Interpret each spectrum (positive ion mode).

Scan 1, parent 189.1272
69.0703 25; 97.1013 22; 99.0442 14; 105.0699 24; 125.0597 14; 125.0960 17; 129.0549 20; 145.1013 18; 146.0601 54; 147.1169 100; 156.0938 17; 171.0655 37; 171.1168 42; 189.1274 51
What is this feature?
Ion formula C13H17O+; adduct and structure open. RT = 1.1 min.
Peaks:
189.1274 C13H17O+ (precursor)
171.1168 C13H15+ (loss of H2O)
156.0938 C12H12+•
147.1169 C11H15+ (loss of C2H2O)
145.1013 C11H13+ (loss of C2H4O)
105.0699 C8H9+ (loss of C5H8O)
97.1013 C7H13+ (loss of C6H4O)
69.0703 C5H9+

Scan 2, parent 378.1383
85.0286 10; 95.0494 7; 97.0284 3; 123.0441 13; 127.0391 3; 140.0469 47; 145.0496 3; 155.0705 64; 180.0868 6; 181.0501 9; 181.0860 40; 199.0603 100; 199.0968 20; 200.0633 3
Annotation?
Glucosyringic acid, COc1cc(C(=O)O)cc(OC)c1OC1OC(CO)C(O)C(O)C1O or a close isomer (C15H20O10, [M+NH4]+). Likely class: Tannins. RT = 1.1 min.
Peaks:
199.0968 C10H15O4+
199.0603 C9H11O5+
181.0860 C10H13O3+
181.0501 C9H9O4+
180.0868 C6H14NO5+
155.0705 C8H11O3+
140.0469 C7H8O3+•
123.0441 C7H7O2+
95.0494 C6H7O+
85.0286 C4H5O2+
Structure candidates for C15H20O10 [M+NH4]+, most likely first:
Glucosyringic acid, COc1cc(C(=O)O)cc(OC)c1OC1OC(CO)C(O)C(O)C1O 35%
Benzoic acid + 1O, 2MeO, O-Hex, COc1cc(C(=O)OC2OC(CO)C(O)C(O)C2O)cc(OC)c1O 18%
not listed 47%

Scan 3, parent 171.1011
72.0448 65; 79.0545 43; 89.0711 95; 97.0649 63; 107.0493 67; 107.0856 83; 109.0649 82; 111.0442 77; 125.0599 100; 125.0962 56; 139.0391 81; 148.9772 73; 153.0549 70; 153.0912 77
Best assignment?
C9H15O3+; most likely C9H14O3 as [M+H]+. No structure assigned. RT = 1.0 min.
Peaks:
153.0912 C9H13O2+ (loss of H2O)
125.0599 C7H9O2+ (loss of C2H6O)
111.0442 C6H7O2+ (loss of C3H8O)
109.0649 C7H9O+ (loss of C2H6O2)
107.0856 C8H11+ (loss of CH2O2 + H2O)
107.0493 C7H7O+ (loss of C2H8O2)
97.0649 C6H9O+ (loss of C3H6O2)
79.0545 C6H7+ (loss of C3H8O3)

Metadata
Species: Homo sapiens
MS platform: Q Exactive
Extract: ethanol-water (9:1)
Method: C18 positive ESI, Q Exactive
Clinical group: healthy
Material: vagina
Title: Amerindians UrbanizationGradient
Tags: feces, urine, skin, urban
Repository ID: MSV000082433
